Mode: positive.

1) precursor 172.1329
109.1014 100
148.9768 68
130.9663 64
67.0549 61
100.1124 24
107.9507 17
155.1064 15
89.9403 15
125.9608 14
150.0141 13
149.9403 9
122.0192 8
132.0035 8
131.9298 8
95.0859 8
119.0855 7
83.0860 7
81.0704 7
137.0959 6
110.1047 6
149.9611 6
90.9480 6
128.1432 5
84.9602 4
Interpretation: Composition C9H18NO2+; not identified further. (p = 0.99). Retention 1.8 min.
Peak assignments: 67.0549 C5H7+; 81.0704 C6H9+; 83.0860 C6H11+; 95.0859 C7H11+; 109.1014 C8H13+; 119.0855 C9H11+; 137.0959 C9H13O+; 155.1064 C9H15O2+

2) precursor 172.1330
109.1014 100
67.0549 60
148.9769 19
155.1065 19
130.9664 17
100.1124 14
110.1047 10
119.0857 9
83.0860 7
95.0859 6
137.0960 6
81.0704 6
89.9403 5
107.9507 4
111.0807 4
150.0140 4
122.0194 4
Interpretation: C9H18NO2+; most likely C9H14O2 as [M+NH4]+. No structure assigned. (p = 0.95). Retention 2.2 min.
Peak assignments: 67.0549 C5H7+; 81.0704 C6H9+; 83.0860 C6H11+; 95.0859 C7H11+; 109.1014 C8H13+; 111.0807 C7H11O+; 119.0857 C9H11+; 137.0960 C9H13O+; 155.1065 C9H15O2+

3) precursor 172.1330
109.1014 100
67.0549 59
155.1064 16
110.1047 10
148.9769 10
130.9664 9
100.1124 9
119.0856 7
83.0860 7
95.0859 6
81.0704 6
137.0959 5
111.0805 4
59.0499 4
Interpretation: C9H18NO2+; most likely C9H14O2 as [M+NH4]+. No structure assigned. (p = 0.95). Retention 2.4 min.
Peak assignments: 59.0499 C3H7O+; 67.0549 C5H7+; 81.0704 C6H9+; 83.0860 C6H11+; 95.0859 C7H11+; 109.1014 C8H13+; 111.0805 C7H11O+; 119.0856 C9H11+; 137.0959 C9H13O+; 155.1064 C9H15O2+

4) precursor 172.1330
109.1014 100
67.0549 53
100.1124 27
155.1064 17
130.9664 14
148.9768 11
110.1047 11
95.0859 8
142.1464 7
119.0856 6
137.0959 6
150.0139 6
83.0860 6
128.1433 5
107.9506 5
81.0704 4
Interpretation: Composition C9H18NO2+; not identified further. (p = 1.00). Retention 2.8 min.
Peak assignments: 67.0549 C5H7+; 81.0704 C6H9+; 83.0860 C6H11+; 95.0859 C7H11+; 109.1014 C8H13+; 119.0856 C9H11+; 137.0959 C9H13O+; 155.1064 C9H15O2+

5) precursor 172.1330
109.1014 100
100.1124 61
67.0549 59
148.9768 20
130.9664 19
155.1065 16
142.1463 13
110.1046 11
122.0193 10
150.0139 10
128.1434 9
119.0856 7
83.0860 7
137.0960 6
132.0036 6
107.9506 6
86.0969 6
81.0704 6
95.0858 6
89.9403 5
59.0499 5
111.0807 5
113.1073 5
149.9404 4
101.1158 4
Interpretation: Composition C9H18NO2+; not identified further. (p = 1.00). Retention 3.0 min.
Peak assignments: 59.0499 C3H7O+; 67.0549 C5H7+; 81.0704 C6H9+; 83.0860 C6H11+; 95.0858 C7H11+; 109.1014 C8H13+; 111.0807 C7H11O+; 119.0856 C9H11+; 137.0960 C9H13O+; 155.1065 C9H15O2+

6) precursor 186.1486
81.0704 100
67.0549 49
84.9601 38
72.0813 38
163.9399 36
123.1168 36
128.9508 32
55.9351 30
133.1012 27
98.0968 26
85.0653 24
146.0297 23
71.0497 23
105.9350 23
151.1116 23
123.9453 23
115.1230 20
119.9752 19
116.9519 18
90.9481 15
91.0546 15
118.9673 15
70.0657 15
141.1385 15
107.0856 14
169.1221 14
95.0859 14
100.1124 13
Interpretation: Composition C10H20NO2+; not identified further. (p = 1.00). Retention 3.2 min.
Peak assignments: 67.0549 C5H7+; 71.0497 C4H7O+; 81.0704 C6H9+; 85.0653 C5H9O+; 91.0546 C7H7+; 95.0859 C7H11+; 107.0856 C8H11+; 123.1168 C9H15+; 133.1012 C10H13+; 151.1116 C10H15O+; 169.1221 C10H17O2+

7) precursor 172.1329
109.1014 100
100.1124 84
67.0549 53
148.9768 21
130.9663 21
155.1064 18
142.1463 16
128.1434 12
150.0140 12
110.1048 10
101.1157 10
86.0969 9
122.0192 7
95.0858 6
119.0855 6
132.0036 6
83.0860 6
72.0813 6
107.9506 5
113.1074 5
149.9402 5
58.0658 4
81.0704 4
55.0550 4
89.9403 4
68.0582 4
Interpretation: Composition C9H18NO2+; not identified further. (p = 1.00). Retention 3.2 min.
Peak assignments: 55.0550 C4H7+; 67.0549 C5H7+; 81.0704 C6H9+; 83.0860 C6H11+; 95.0858 C7H11+; 109.1014 C8H13+; 119.0855 C9H11+; 155.1064 C9H15O2+

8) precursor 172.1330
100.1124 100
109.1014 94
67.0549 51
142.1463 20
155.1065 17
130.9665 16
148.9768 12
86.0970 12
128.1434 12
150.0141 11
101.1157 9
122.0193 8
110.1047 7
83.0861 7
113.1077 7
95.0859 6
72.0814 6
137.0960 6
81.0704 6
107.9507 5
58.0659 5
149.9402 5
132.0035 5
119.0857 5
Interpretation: Composition C9H18NO2+; not identified further. (p = 1.00). Retention 3.3 min.
Peak assignments: 67.0549 C5H7+; 81.0704 C6H9+; 83.0861 C6H11+; 95.0859 C7H11+; 109.1014 C8H13+; 119.0857 C9H11+; 137.0960 C9H13O+; 155.1065 C9H15O2+

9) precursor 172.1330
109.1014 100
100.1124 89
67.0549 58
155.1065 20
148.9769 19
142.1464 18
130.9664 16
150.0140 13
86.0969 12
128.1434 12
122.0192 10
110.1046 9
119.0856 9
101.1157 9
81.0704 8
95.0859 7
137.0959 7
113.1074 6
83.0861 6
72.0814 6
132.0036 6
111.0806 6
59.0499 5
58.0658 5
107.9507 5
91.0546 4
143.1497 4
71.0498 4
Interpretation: Composition C9H18NO2+; not identified further. (p = 1.00). Retention 3.5 min.
Peak assignments: 59.0499 C3H7O+; 67.0549 C5H7+; 71.0498 C4H7O+; 81.0704 C6H9+; 83.0861 C6H11+; 91.0546 C7H7+; 95.0859 C7H11+; 109.1014 C8H13+; 111.0806 C7H11O+; 119.0856 C9H11+; 137.0959 C9H13O+; 155.1065 C9H15O2+

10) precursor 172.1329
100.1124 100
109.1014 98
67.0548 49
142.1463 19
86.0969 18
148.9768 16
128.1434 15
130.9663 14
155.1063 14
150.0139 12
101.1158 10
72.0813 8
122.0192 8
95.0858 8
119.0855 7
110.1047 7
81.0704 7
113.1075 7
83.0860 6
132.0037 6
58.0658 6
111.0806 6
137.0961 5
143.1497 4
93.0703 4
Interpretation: Composition C9H18NO2+; not identified further. (p = 1.00). Retention 3.7 min.
Peak assignments: 67.0548 C5H7+; 81.0704 C6H9+; 83.0860 C6H11+; 93.0703 C7H9+; 95.0858 C7H11+; 109.1014 C8H13+; 111.0806 C7H11O+; 119.0855 C9H11+; 137.0961 C9H13O+; 155.1063 C9H15O2+

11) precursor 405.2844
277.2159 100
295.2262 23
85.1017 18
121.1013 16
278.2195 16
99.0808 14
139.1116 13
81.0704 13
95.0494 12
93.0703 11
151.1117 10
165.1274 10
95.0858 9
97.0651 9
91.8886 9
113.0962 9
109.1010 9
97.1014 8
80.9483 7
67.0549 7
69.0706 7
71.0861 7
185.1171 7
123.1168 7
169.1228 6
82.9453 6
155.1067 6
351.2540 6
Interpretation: C21H41O7+; most likely C21H40O7 as [M+H]+. No structure assigned. (p = 0.93). Retention 3.9 min.
Peak assignments: 67.0549 C5H7+; 69.0706 C5H9+; 71.0861 C5H11+; 81.0704 C6H9+; 85.1017 C6H13+; 93.0703 C7H9+; 95.0494 C6H7O+; 95.0858 C7H11+; 97.0651 C6H9O+; 97.1014 C7H13+; 99.0808 C6H11O+; 109.1010 C8H13+; 113.0962 C7H13O+; 121.1013 C9H13+; 123.1168 C9H15+; 139.1116 C9H15O+; 151.1117 C10H15O+; 155.1067 C9H15O2+; 165.1274 C11H17O+; 169.1228 C10H17O2+; 185.1171 C10H17O3+; 277.2159 C18H29O2+; 295.2262 C18H31O3+; 351.2540 C21H35O4+

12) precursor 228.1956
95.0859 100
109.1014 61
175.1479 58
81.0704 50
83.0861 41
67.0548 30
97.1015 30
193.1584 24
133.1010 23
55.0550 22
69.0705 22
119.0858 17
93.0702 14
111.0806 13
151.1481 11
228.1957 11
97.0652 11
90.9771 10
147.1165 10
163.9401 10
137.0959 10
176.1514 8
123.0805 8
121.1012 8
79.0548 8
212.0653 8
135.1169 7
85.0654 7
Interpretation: Composition C13H26NO2+; not identified further. (p = 1.00). Retention 4.0 min.
Peak assignments: 55.0550 C4H7+; 67.0548 C5H7+; 69.0705 C5H9+; 79.0548 C6H7+; 81.0704 C6H9+; 83.0861 C6H11+; 85.0654 C5H9O+; 93.0702 C7H9+; 95.0859 C7H11+; 97.0652 C6H9O+; 97.1015 C7H13+; 109.1014 C8H13+; 111.0806 C7H11O+; 119.0858 C9H11+; 121.1012 C9H13+; 123.0805 C8H11O+; 133.1010 C10H13+; 135.1169 C10H15+; 147.1165 C11H15+; 151.1481 C11H19+; 175.1479 C13H19+; 193.1584 C13H21O+; 228.1957 C13H26NO2+ (precursor)

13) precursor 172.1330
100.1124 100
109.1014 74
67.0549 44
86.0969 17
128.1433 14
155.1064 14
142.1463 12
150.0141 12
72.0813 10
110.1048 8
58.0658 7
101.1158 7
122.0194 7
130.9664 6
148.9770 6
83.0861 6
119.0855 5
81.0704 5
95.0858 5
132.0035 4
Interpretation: Composition C9H18NO2+; not identified further. (p = 1.00). Retention 4.3 min.
Peak assignments: 67.0549 C5H7+; 81.0704 C6H9+; 83.0861 C6H11+; 95.0858 C7H11+; 109.1014 C8H13+; 119.0855 C9H11+; 155.1064 C9H15O2+

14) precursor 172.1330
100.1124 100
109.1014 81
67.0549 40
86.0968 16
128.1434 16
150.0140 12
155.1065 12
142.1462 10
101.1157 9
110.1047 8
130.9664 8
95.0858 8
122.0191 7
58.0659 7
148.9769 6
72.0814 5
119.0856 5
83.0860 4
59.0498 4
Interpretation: Composition C9H18NO2+; not identified further. (p = 1.00). Retention 4.5 min.
Peak assignments: 59.0498 C3H7O+; 67.0549 C5H7+; 83.0860 C6H11+; 95.0858 C7H11+; 109.1014 C8H13+; 119.0856 C9H11+; 155.1065 C9H15O2+

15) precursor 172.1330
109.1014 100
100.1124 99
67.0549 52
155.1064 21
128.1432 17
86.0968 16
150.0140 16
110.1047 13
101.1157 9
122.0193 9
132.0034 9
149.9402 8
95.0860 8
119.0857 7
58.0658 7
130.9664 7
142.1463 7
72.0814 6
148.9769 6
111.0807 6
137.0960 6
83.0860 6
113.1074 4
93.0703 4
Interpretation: Composition C9H18NO2+; not identified further. (p = 1.00). Retention 4.7 min.
Peak assignments: 67.0549 C5H7+; 83.0860 C6H11+; 93.0703 C7H9+; 95.0860 C7H11+; 109.1014 C8H13+; 111.0807 C7H11O+; 119.0857 C9H11+; 137.0960 C9H13O+; 155.1064 C9H15O2+

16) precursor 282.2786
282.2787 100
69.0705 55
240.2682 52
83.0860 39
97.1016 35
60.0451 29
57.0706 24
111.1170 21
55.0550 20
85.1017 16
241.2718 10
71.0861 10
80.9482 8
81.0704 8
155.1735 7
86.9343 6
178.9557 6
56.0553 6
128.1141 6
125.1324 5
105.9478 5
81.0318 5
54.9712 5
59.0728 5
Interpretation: Composition C18H36NO+; not identified further. (p = 1.00). Retention 4.8 min.
Ranked candidates: N-[(E)-hexadec-2-enyl]acetamide, CCCCCCCCCCCCCC=CCNC(C)=O as [M+H]+, p=0.26; N-[(2S,3R)-3-hydroxyhexadecan-2-yl]acetamide, CCCCCCCCCCCCCC(O)C(C)NC(C)=O as [M+H-H2O]+, p=0.08; not listed, p=0.66
Peak assignments: 55.0550 C4H7+; 57.0706 C4H9+; 60.0451 C2H6NO+; 69.0705 C5H9+; 71.0861 C5H11+; 81.0704 C6H9+; 83.0860 C6H11+; 85.1017 C6H13+; 97.1016 C7H13+; 111.1170 C8H15+; 125.1324 C9H17+; 240.2682 C16H34N+; 282.2787 C18H36NO+ (precursor)

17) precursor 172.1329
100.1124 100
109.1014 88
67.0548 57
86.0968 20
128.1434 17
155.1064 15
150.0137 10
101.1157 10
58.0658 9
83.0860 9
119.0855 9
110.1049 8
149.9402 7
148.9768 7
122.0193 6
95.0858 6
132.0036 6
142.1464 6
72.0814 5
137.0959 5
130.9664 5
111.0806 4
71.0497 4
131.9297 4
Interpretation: Composition C9H18NO2+; not identified further. (p = 1.00). Retention 4.8 min.
Peak assignments: 67.0548 C5H7+; 71.0497 C4H7O+; 83.0860 C6H11+; 95.0858 C7H11+; 109.1014 C8H13+; 111.0806 C7H11O+; 119.0855 C9H11+; 137.0959 C9H13O+; 155.1064 C9H15O2+

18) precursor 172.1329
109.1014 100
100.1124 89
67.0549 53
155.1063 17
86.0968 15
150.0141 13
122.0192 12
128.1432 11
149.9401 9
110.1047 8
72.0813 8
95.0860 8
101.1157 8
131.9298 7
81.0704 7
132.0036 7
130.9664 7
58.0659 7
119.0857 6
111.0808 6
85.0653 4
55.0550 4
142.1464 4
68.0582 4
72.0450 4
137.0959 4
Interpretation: Composition C9H18NO2+; not identified further. (p = 1.00). Retention 5.0 min.
Peak assignments: 55.0550 C4H7+; 67.0549 C5H7+; 81.0704 C6H9+; 85.0653 C5H9O+; 95.0860 C7H11+; 109.1014 C8H13+; 111.0808 C7H11O+; 119.0857 C9H11+; 137.0959 C9H13O+; 155.1063 C9H15O2+

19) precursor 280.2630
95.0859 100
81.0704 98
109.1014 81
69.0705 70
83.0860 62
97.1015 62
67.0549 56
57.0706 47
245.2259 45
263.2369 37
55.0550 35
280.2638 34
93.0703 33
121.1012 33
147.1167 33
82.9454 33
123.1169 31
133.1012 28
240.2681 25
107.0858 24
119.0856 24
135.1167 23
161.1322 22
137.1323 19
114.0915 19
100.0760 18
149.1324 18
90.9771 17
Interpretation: Composition C18H34NO+; not identified further. (p = 1.00). Retention 5.0 min.
Peak assignments: 55.0550 C4H7+; 57.0706 C4H9+; 67.0549 C5H7+; 69.0705 C5H9+; 81.0704 C6H9+; 83.0860 C6H11+; 93.0703 C7H9+; 95.0859 C7H11+; 97.1015 C7H13+; 100.0760 C5H10NO+; 107.0858 C8H11+; 109.1014 C8H13+; 114.0915 C6H12NO+; 119.0856 C9H11+; 121.1012 C9H13+; 123.1169 C9H15+; 133.1012 C10H13+; 135.1167 C10H15+; 137.1323 C10H17+; 147.1167 C11H15+; 149.1324 C11H17+; 245.2259 C18H29+; 263.2369 C18H31O+; 280.2638 C18H34NO+ (precursor)

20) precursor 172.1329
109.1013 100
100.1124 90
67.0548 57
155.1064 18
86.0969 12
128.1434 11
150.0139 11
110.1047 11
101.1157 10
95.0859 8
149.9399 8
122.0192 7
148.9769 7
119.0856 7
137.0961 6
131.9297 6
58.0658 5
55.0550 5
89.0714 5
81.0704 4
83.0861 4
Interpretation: Composition C9H18NO2+; not identified further. (p = 1.00). Retention 5.2 min.
Peak assignments: 55.0550 C4H7+; 67.0548 C5H7+; 81.0704 C6H9+; 83.0861 C6H11+; 95.0859 C7H11+; 109.1013 C8H13+; 119.0856 C9H11+; 137.0961 C9H13O+; 155.1064 C9H15O2+

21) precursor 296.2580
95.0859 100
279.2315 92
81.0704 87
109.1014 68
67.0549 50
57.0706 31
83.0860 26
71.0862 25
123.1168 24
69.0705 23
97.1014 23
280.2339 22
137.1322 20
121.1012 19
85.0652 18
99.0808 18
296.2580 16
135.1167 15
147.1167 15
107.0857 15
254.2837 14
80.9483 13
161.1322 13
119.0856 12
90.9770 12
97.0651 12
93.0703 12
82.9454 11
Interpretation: Composition C18H34NO2+; not identified further. (p = 0.99). Retention 5.2 min.
Peak assignments: 57.0706 C4H9+; 67.0549 C5H7+; 69.0705 C5H9+; 71.0862 C5H11+; 81.0704 C6H9+; 83.0860 C6H11+; 85.0652 C5H9O+; 93.0703 C7H9+; 95.0859 C7H11+; 97.0651 C6H9O+; 97.1014 C7H13+; 99.0808 C6H11O+; 107.0857 C8H11+; 109.1014 C8H13+; 119.0856 C9H11+; 121.1012 C9H13+; 123.1168 C9H15+; 135.1167 C10H15+; 137.1322 C10H17+; 147.1167 C11H15+; 161.1322 C12H17+; 279.2315 C18H31O2+; 296.2580 C18H34NO2+ (precursor)

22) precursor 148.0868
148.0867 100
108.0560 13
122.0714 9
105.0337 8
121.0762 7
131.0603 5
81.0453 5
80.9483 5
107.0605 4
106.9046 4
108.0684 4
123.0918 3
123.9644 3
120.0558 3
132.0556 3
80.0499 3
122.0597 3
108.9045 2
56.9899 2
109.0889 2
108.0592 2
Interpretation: Composition C8H10N3+; not identified further. (p = 0.98). Retention 5.3 min.
Peak assignments: 80.0499 C5H6N+; 81.0453 C4H5N2+; 107.0605 C6H7N2+; 108.0560 C5H6N3+; 108.0684 C6H8N2+•; 120.0558 C6H6N3+; 121.0762 C7H9N2+; 122.0714 C6H8N3+; 131.0603 C8H7N2+; 132.0556 C7H6N3+; 148.0867 C8H10N3+ (precursor)

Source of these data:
MS platform: Q Exactive
Study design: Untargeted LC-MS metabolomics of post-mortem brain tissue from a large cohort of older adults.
Sample: run type: blank
Project: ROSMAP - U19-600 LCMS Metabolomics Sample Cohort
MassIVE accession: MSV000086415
